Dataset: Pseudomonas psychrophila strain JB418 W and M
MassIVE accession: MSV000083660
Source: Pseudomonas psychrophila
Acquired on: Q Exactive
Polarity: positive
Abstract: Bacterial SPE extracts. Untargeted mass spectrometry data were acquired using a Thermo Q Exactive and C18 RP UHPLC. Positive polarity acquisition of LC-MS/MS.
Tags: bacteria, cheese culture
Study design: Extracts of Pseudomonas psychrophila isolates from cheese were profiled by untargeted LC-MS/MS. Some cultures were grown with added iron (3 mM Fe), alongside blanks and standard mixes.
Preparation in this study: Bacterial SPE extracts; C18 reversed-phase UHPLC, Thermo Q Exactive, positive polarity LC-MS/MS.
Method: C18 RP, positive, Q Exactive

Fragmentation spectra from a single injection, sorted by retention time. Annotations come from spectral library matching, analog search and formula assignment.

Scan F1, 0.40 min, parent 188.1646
58.0657 / 999 <C3H8N+>
59.0691 / 82
70.0655 / 117 <C4H8N+>
88.0758 / 131 <C4H10NO+>
98.0966 / 563 <C6H12N+>
112.0757 / 65
151.1235 / 87
169.1335 / 139
170.1182 / 47
170.1540 / 85 <C10H20NO+>
Ion formula C10H22NO2+; adduct and structure open. Estimated probability 0.98.

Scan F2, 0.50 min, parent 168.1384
58.0657 / 999 <C3H8N+>
70.0654 / 133 <C4H8N+>
84.9598 / 161
109.0650 / 111 <C7H9O+>
112.0761 / 151 <C6H10NO+>
126.9716 / 77
130.9819 / 250
144.9973 / 407
151.1233 / 85
168.1379 / 307 <C10H18NO+ (precursor)>
Ion formula C10H18NO+; adduct and structure open. Estimated probability 0.99.

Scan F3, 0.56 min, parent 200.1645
58.0657 / 999 <C3H8N+>
69.0702 / 46 <C5H9+>
74.0603 / 124 <C3H8NO+>
99.0804 / 124 <C6H11O+>
100.0758 / 235 <C5H10NO+>
142.1035 / 82
168.1386 / 175 <C10H18NO+>
176.9812 / 75
182.1347 / 111
200.1647 / 408 <C11H22NO2+ (precursor)>
Ion formula C11H22NO2+; adduct and structure open. Estimated probability 0.99.

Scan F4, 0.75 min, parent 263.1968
64.9779 / 40
70.0656 / 77 <C4H8N+>
98.0965 / 149 <C6H12N+>
116.1069 / 78 <C6H14NO+>
130.0863 / 526 <C6H12NO2+>
156.1383 / 269 <C9H18NO+>
174.1490 / 999 <C9H20NO2+>
175.1523 / 44
214.9399 / 39
263.1970 / 200 <C12H27N2O4+ (precursor)>
Ion C12H27N2O4+, likely [M+H]+ of C12H26N2O4; structure open. Estimated probability 0.97.

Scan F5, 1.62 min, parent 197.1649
53.9670 / 59
70.0656 / 610 <C4H8N+>
72.0812 / 736 <C4H10N+>
84.0809 / 999 <C5H10N+>
86.0966 / 347 <C5H12N+>
98.0598 / 162 <C5H8NO+>
116.0181 / 71
124.1126 / 149 <C8H14N+>
141.1388 / 232 <C8H17N2+>
169.1338 / 615 <C9H17N2O+>
Ion formula C11H21N2O+; adduct and structure open. Estimated probability 0.98.

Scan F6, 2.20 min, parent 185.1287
55.0548 / 45 <C4H7+>
57.0704 / 35
58.0657 / 999 <C3H8N+>
59.0497 / 324 <C3H7O+>
72.0812 / 566 <C4H10N+>
82.0651 / 53 <C5H8N+>
84.9598 / 74
86.0966 / 446 <C5H12N+>
128.0708 / 86 <C6H10NO2+>
185.1288 / 114 <C9H17N2O2+ (precursor)>
Ion formula C9H17N2O2+; adduct and structure open. Estimated probability 0.99.

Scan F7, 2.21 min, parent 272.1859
58.0656 / 999 <C3H8N+>
81.0700 / 99 <C6H9+>
84.0810 / 98 <C5H10N+>
86.0436 / 47
86.0964 / 40 <C5H12N+>
108.0018 / 40
123.1170 / 288 <C9H15+>
140.1431 / 99 <C9H18N+>
272.1857 / 790 <C14H26NO4+ (precursor)>
Ion C14H26NO4+, likely [M+H]+ of C14H25NO4; structure open. Likely class: Fatty Acyls. Estimated probability 0.97.
Possible structures for C14H25NO4 [M+H]+ (probability): COC(=O)CCC(=O)OC1CC(C)(C)NC(C)(C)C1: 0.25; CC1(C)CC(OC(=O)CCCC(=O)O)CC(C)(C)N1: 0.23; CC(CC(=O)OC1CC(C)(C)NC(C)(C)C1)C(=O)O: 0.04; not listed: 0.48

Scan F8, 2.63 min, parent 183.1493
70.0655 / 389 <C4H8N+>
86.0966 / 138 <C5H12N+>
98.0600 / 66 <C5H8NO+>
110.0601 / 72 <C6H8NO+>
113.9640 / 63
127.0868 / 183 <C6H11N2O+>
138.1278 / 999 <C9H16N+>
152.0650 / 45
155.1543 / 246 <C9H19N2+>
183.1493 / 550 <C10H19N2O+ (precursor)>
Ion formula C10H19N2O+; adduct and structure open. Likely class: Carboxylic acids and derivatives. Estimated probability 0.94.

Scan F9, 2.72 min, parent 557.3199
70.0656 / 542 <C4H8N+>
72.0811 / 556 <C4H10N+>
115.0867 / 233 <C5H11N2O+>
127.0867 / 451 <C6H11N2O+>
155.0815 / 377 <C7H11N2O2+>
217.1336 / 227 <C13H17N2O+>
239.1502 / 972 <C11H19N4O2+>
256.1770 / 274 <C11H22N5O2+>
529.3245 / 999 <C26H41N8O4+>
557.3207 / 981 <C27H41N8O5+ (precursor)>
Ion C27H41N8O5+, likely [M+H]+ of C27H40N8O5; structure open. Likely class: Carboxylic acids and derivatives. Estimated probability 0.98.

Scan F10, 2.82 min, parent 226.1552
70.0655 / 95 <C4H8N+>
84.0809 / 94 <C5H10N+>
90.9769 / 64
116.0707 / 26
125.0710 / 171 <C6H9N2O+>
129.1022 / 27
181.1335 / 49 <C10H17N2O+>
209.1287 / 999 <C11H17N2O2+>
210.1319 / 44
226.1553 / 492 <C11H20N3O2+ (precursor)>
Ion formula C11H20N3O2+; adduct and structure open. Likely class: Carboxylic acids and derivatives. Estimated probability 0.99.

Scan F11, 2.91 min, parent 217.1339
70.0655 / 999 <C4H8N+>
82.0653 / 29
105.0696 / 45 <C8H9+>
120.0809 / 534 <C8H10N+>
131.0492 / 31
148.0758 / 68 <C9H10NO+>
157.0260 / 106
172.1121 / 832 <C12H14N+>
173.1160 / 38
217.1339 / 430 <C13H17N2O+ (precursor)>
Ion C13H17N2O+, likely [M+H]+ of C13H16N2O; structure open. Estimated probability 0.75.

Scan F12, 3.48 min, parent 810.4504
70.0655 / 999 <C4H8N+>
72.0811 / 165 <C4H10N+>
112.0872 / 106 <C5H10N3+>
115.0868 / 73 <C5H11N2O+>
136.0758 / 391 <C8H10NO+>
233.1287 / 605 <C13H17N2O2+>
235.1446 / 125 <C13H19N2O2+>
239.1500 / 87
261.1235 / 300 <C14H17N2O3+>
275.1497 / 72
Ion C40H60N9O9+, likely [M+H]+ of C40H59N9O9; structure open. Likely class: Polypeptides. Estimated probability 0.93.
Possible structures for C40H59N9O9 [M+H]+ (probability): CC(C)CC(NC(=O)C(Cc1ccc(O)cc1)NC(=O)C(CCCN=C(N)N)NC(=O)C(NC(=O)C(Cc1ccc(O)cc1)NC(=O)C1CCCN1)C(C)C)C(=O)O: 0.10; not listed: 0.90

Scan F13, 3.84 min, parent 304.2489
70.0655 / 99 <C4H8N+>
81.0700 / 30
88.0759 / 550 <C4H10NO+>
91.8676 / 55
106.0864 / 999 <C4H12NO2+>
225.1855 / 64 <C14H25O2+>
286.2383 / 290 <C16H32NO3+>
304.2500 / 71 <C16H34NO4+ (precursor)>
Ion C16H34NO4+, likely [M+H]+ of C16H33NO4; structure open. Likely class: Fatty Acyls. Estimated probability 0.99.
Possible structures for C16H33NO4 [M+H]+ (probability): O=C(CCCCCCCCCCCO)N(CCO)CCO (in silico): 0.11; O=C(CCCCCCCCCCCO)OCCNCCO (in silico): 0.03; not listed: 0.86

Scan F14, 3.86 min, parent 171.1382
57.0705 / 406 <C4H9+>
67.0546 / 46 <C5H7+>
73.0287 / 30 <C3H5O2+>
109.1015 / 52 <C8H13+>
125.9611 / 31
127.1118 / 41 <C8H15O+>
130.9666 / 36
142.1466 / 30
148.9772 / 108
171.1381 / 999 <C10H19O2+ (precursor)>
Ion formula C10H19O2+; adduct and structure open. Possibly formed in the source. Estimated probability 1.00.

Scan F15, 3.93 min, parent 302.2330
70.0656 / 150 <C4H8N+>
71.0495 / 41 <C4H7O+>
88.0759 / 790 <C4H10NO+>
95.0856 / 38 <C7H11+>
106.0864 / 999 <C4H12NO2+>
107.0897 / 28
127.0863 / 37
241.1798 / 143 <C14H25O3+>
284.2224 / 300 <C16H30NO3+>
302.2323 / 182 <C16H32NO4+ (precursor)>
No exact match. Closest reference: Lauryl diethanolamide, CCCCCCCCCCCC(=O)N(CCO)CCO ([M+H]+ 288.2533), shifted by +13.9793 (+O -H2). Likely C16H31NO4, observed as [M+H]+. Most simply CH2 oxidized to a carbonyl, position undetermined. The formula is firmer than the structure.

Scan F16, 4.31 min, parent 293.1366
121.0626 / 203 <C6H10NaO+>
139.0362 / 99 <C5H8NaO3+>
163.0732 / 309 <C8H12NaO2+>
177.0890 / 209 <C9H14NaO2+>
179.0685 / 94 <C8H12NaO3+>
205.0837 / 284 <C10H14NaO3+>
207.0631 / 203 <C9H12NaO4+>
233.1153 / 169 <C12H18NaO3+>
235.1317 / 152 <C12H20NaO3+>
293.1365 / 999 <C14H22NaO5+ (precursor)>
Ion C14H22NaO5+, likely [M+Na]+ of C14H22O5; structure open. Estimated probability 0.91.

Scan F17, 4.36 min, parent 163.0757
105.0337 / 999 <C7H5O+>
106.0369 / 50
107.0492 / 453 <C7H7O+>
107.0856 / 40 <C8H11+>
113.9638 / 68
119.0856 / 38
135.0805 / 226 <C9H11O+>
135.1168 / 57
145.1013 / 39
163.0755 / 205 <C10H11O2+ (precursor)>
Ion formula C10H11O2+; adduct and structure open. Estimated probability 1.00.
Possible structures for C10H10O2 [M+H]+ (probability): Allyl benzoate, C=CCOC(=O)c1ccccc1: 0.40; 1-phenylbutane-1,2-dione, CCC(=O)C(=O)c1ccccc1: 0.11; not listed: 0.49

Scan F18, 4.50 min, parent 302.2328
70.0655 / 92 <C4H8N+>
71.0495 / 125 <C4H7O+>
88.0759 / 999 <C4H10NO+>
95.0858 / 148 <C7H11+>
106.0864 / 881 <C4H12NO2+>
161.1327 / 138 <C12H17+>
169.1589 / 918 <C11H21O+>
197.1541 / 459 <C12H21O2+>
284.2230 / 192 <C16H30NO3+>
302.2337 / 270 <C16H32NO4+ (precursor)>
Ion C16H32NO4+, likely [M+H]+ of C16H31NO4; structure open. Estimated probability 0.99.
Possible structures for C16H31NO4 [M+H]+ (probability): CCCCCCCC(=O)CCCC(=O)N(CCO)CCO (in silico): 0.20; not listed: 0.80

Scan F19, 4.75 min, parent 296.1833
96.0620 / 53
123.0417 / 105 <C5H8NaO2+>
130.0864 / 999 <C6H12NO2+>
176.8311 / 49
207.1359 / 169 <C11H20NaO2+>
232.9279 / 72
250.9379 / 55
282.8588 / 61
296.1845 / 461 <C14H27NNaO4+ (precursor)>
Ion formula C14H27NNaO4+; adduct and structure open. This ion alone may not settle the call. Estimated probability 0.90.

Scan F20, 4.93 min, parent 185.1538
69.0703 / 999 <C5H9+>
81.0702 / 172 <C6H9+>
83.0859 / 230 <C6H11+>
84.9599 / 399
93.0700 / 214 <C7H9+>
95.0857 / 207 <C7H11+>
97.0649 / 257 <C6H9O+>
107.0858 / 301 <C8H11+>
135.1169 / 616 <C10H15+>
153.1275 / 579 <C10H17O+>
Ion formula C11H21O2+; adduct and structure open. Estimated probability 1.00.

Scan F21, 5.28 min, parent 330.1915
55.0549 / 68 <C4H7+>
56.0501 / 164 <C3H6N+>
58.0657 / 93 <C3H8N+>
69.0703 / 116 <C5H9+>
81.0701 / 507 <C6H9+>
95.0855 / 75 <C7H11+>
115.0391 / 227 <C5H7O3+>
116.0706 / 92 <C5H10NO2+>
123.1169 / 999 <C9H15+>
138.1279 / 209 <C9H16N+>
Ion C16H28NO6+, likely [M+H]+ of C16H27NO6; structure open. Likely class: Fatty Acyls. Estimated probability 0.95.

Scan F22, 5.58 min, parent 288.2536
57.0704 / 30 <C4H9+>
70.0655 / 107 <C4H8N+>
88.0759 / 622 <C4H10NO+>
90.9768 / 98
95.0859 / 21 <C7H11+>
106.0864 / 999 <C4H12NO2+>
220.9353 / 22
227.2010 / 244 <C14H27O2+>
270.2425 / 36 <C16H32NO2+>
288.2537 / 122 <C16H34NO3+ (precursor)>
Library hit: Lauryl diethanolamide; C16H33NO3; [M+H]+; O=C(CCCCCCCCCCC)N(CCO)CCO. Chain, branch and double-bond positions are not determined.

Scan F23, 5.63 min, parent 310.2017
57.0705 / 299 <C4H9+>
91.8663 / 73
121.0647 / 57 <C8H9O+>
163.1125 / 47 <C11H15O+>
177.0913 / 62 <C11H13O2+>
191.1077 / 56 <C12H15O2+>
219.1016 / 67
265.1803 / 999 <C16H25O3+>
265.2089 / 58
275.1637 / 53 <C17H23O3+>
Ion formula C17H28NO4+; adduct and structure open. Estimated probability 1.00.

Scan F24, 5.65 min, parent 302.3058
59.9882 / 21
88.0760 / 130 <C4H10NO+>
97.0477 / 29
106.0864 / 64 <C4H12NO2+>
109.9290 / 30
120.0657 / 47
284.2965 / 35
302.3056 / 999 <C18H40NO2+ (precursor)>
Ion formula C18H40NO2+; adduct and structure open. Estimated probability 1.00.
Possible structures (probability): stearic acid, CCCCCCCCCCCCCCCCCC(=O)O as [M+NH4]+: 0.30; 2,2'-(Tetradecylimino)diethanol, CCCCCCCCCCCCCCN(CCO)CCO as [M+H]+: 0.22; not listed: 0.48

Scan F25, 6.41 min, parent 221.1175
57.0704 / 282 <C4H9+>
71.0495 / 98 <C4H7O+>
90.9769 / 201
137.0597 / 165 <C8H9O2+>
161.0965 / 355 <C11H13O+>
165.0548 / 999 <C9H9O3+>
175.1124 / 107 <C12H15O+>
179.1070 / 896 <C11H15O2+>
203.1066 / 130 <C13H15O2+>
221.1175 / 761 <C13H17O3+ (precursor)>
Ion formula C13H17O3+; adduct and structure open. Estimated probability 1.00.

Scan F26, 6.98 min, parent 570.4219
59.0498 / 81 <C3H7O+>
87.0440 / 323 <C4H7O2+>
89.0600 / 563 <C4H9O2+>
91.8679 / 93
103.0392 / 999 <C4H7O3+>
131.0704 / 78 <C6H11O3+>
133.0857 / 450 <C6H13O3+>
147.0650 / 84 <C6H11O4+>
177.1128 / 187 <C8H17O4+>
385.2080 / 172 <C16H33O10+>
Ion C28H60NO10+, likely [M+NH4]+ of C28H56O10; structure open. Likely class: Carboxylic acids and derivatives. Estimated probability 0.96.
Possible structures for C28H56O10 [M+NH4]+ (probability): CCCCCCCCCCCCOC(=O)COCCOCCOCCOCCOCCOCCOCCO (in silico): 0.12; CCCCCCCCCCCCOCCOCCOCCOCCOCCOCCOCCOCC(=O)O: 0.05; not listed: 0.83

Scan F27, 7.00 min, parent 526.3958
59.0498 / 74 <C3H7O+>
87.0443 / 258 <C4H7O2+>
89.0599 / 645 <C4H9O2+>
103.0392 / 999 <C4H7O3+>
131.0705 / 137 <C6H11O3+>
133.0861 / 507 <C6H13O3+>
147.0656 / 92 <C6H11O4+>
175.0964 / 76 <C8H15O4+>
177.1125 / 89 <C8H17O4+>
341.1833 / 207
Ion C26H56NO9+, likely [M+NH4]+ of C26H52O9; structure open. Likely class: Carboxylic acids and derivatives. Estimated probability 0.97.
Possible structures for C26H52O9 [M+NH4]+ (probability): CCCCCCCCCCCCOC(=O)COCCOCCOCCOCCOCCOCCO (in silico): 0.12; not listed: 0.88

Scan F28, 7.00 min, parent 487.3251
91.8666 / 75
183.9518 / 37
222.7475 / 52
261.1314 / 158 <C10H22NaO6+>
319.1373 / 534 <C12H24NaO8+>
429.3197 / 105 <C22H46NaO6+>
436.4146 / 50
487.3247 / 999 <C24H48NaO8+ (precursor)>
Ion C24H48NaO8+, likely [M+Na]+ of C24H48O8; structure open. Estimated probability 0.96.
Possible structures for C24H48O8 [M+Na]+ (probability): 3,6,9,12,15,18-Hexaoxatriacontanoic acid, CCCCCCCCCCCCOCCOCCOCCOCCOCCOCC(=O)O: 0.43; not listed: 0.57

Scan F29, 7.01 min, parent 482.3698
87.0443 / 282 <C4H7O2+>
89.0599 / 619 <C4H9O2+>
103.0392 / 999 <C4H7O3+>
131.0702 / 241 <C6H11O3+>
133.0863 / 373 <C6H13O3+>
163.0968 / 108 <C7H15O4+>
175.0970 / 158 <C8H15O4+>
177.1126 / 131 <C8H17O4+>
251.1489 / 115 <C11H23O6+>
297.1552 / 320 <C12H25O8+>
Ion C24H52NO8+, likely [M+NH4]+ of C24H48O8; structure open. Estimated probability 0.99.

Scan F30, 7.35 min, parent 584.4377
59.0497 / 63 <C3H7O+>
87.0441 / 205 <C4H7O2+>
89.0598 / 670 <C4H9O2+>
91.8647 / 56
103.0391 / 999 <C4H7O3+>
131.0702 / 135 <C6H11O3+>
133.0860 / 480 <C6H13O3+>
147.0656 / 106 <C6H11O4+>
177.1123 / 136 <C8H17O4+>
385.2068 / 172 <C16H33O10+>
Ion C29H62NO10+, likely [M+NH4]+ of C29H58O10; structure open. Likely class: Carboxylic acids and derivatives. Estimated probability 0.98.
Possible structures for C29H58O10 [M+NH4]+ (probability): CCCCCCCCCCCCCOCCOCCOCCOCCOCCOCCOCCOCC(=O)O: 0.24; not listed: 0.76

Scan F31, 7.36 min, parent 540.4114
87.0443 / 300 <C4H7O2+>
89.0599 / 642 <C4H9O2+>
103.0391 / 999 <C4H7O3+>
103.0756 / 72 <C5H11O2+>
131.0705 / 129 <C6H11O3+>
133.0862 / 518 <C6H13O3+>
147.0656 / 94 <C6H11O4+>
175.0970 / 69 <C8H15O4+>
177.1126 / 95 <C8H17O4+>
341.1815 / 176 <C14H29O9+>
Ion C27H58NO9+, likely [M+NH4]+ of C27H54O9; structure open. Likely class: Carboxylic acids and derivatives. Estimated probability 0.96.
Possible structures for C27H54O9 [M+NH4]+ (probability): CCCCCCCCCCCCCOCCOCCOCCOCCOCCOCCOCC(=O)O: 0.13; not listed: 0.87

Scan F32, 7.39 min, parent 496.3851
87.0442 / 274 <C4H7O2+>
89.0599 / 683 <C4H9O2+>
103.0391 / 999 <C4H7O3+>
131.0704 / 237 <C6H11O3+>
133.0861 / 344 <C6H13O3+>
147.0653 / 106 <C6H11O4+>
163.0965 / 102 <C7H15O4+>
175.0969 / 107 <C8H15O4+>
177.1124 / 179 <C8H17O4+>
297.1547 / 300 <C12H25O8+>
Ion C25H54NO8+, likely [M+NH4]+ of C25H50O8; structure open. Likely class: Carboxylic acids and derivatives. Estimated probability 0.95.
Possible structures for C25H50O8 [M+NH4]+ (probability): CCCCCCCCCCCCCOCCOCCOCCOCCOCCOCC(=O)O: 0.07; CCCCCCCCCCCCCOC(=O)COCCOCCOCCOCCOCCO (in silico): 0.03; not listed: 0.90

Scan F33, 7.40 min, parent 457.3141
91.8655 / 11
217.1052 / 37 <C8H18NaO5+>
275.1105 / 447 <C10H20NaO7+>
276.1146 / 17
399.3080 / 66 <C21H44NaO5+>
457.3142 / 999 <C23H46NaO7+ (precursor)>
Ion C23H46NaO7+, likely [M+Na]+ of C23H46O7; structure open. Estimated probability 0.99.
Possible structures for C23H46O7 [M+Na]+ (probability): CCCCCCCCCCCCCOCCOCCOCCOCCOCC(=O)O: 0.26; not listed: 0.74

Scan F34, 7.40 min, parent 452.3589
87.0443 / 277 <C4H7O2+>
89.0599 / 707 <C4H9O2+>
103.0391 / 999 <C4H7O3+>
121.0861 / 480 <C5H13O3+>
131.0705 / 445 <C6H11O3+>
133.0861 / 738 <C6H13O3+>
147.0654 / 193 <C6H11O4+>
207.1232 / 515 <C9H19O5+>
235.1186 / 234 <C10H19O6+>
253.1285 / 561 <C10H21O7+>
Ion C23H50NO7+, likely [M+NH4]+ of C23H46O7; structure open. Likely class: Carboxylic acids and derivatives. Estimated probability 0.93.

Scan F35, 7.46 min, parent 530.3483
57.0704 / 44 <C4H9+>
85.0650 / 75 <C5H9O+>
91.8684 / 56
111.0805 / 100 <C7H11O+>
123.0806 / 41 <C8H11O+>
133.1013 / 999 <C10H13+>
149.0958 / 179 <C10H13O+>
153.0916 / 79 <C9H13O2+>
171.1012 / 183 <C9H15O3+>
189.1126 / 137 <C9H17O4+>
Ion formula C31H48NO6+; adduct and structure open. Likely class: Benzene and substituted derivatives. Estimated probability 0.97.

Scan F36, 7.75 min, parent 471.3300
105.9925 / 15
194.2430 / 18
217.1044 / 45 <C8H18NaO5+>
275.1102 / 452 <C10H20NaO7+>
276.1139 / 22
340.1091 / 18
413.3250 / 51 <C22H46NaO5+>
432.1147 / 19
471.3295 / 999 <C24H48NaO7+ (precursor)>
Ion C24H48NaO7+, likely [M+Na]+ of C24H48O7; structure open. Estimated probability 0.99.
Possible structures for C24H48O7 [M+Na]+ (probability): CCCCCCCCCCCCCCOCCOCCOCCOCCOCC(=O)O: 0.48; not listed: 0.52
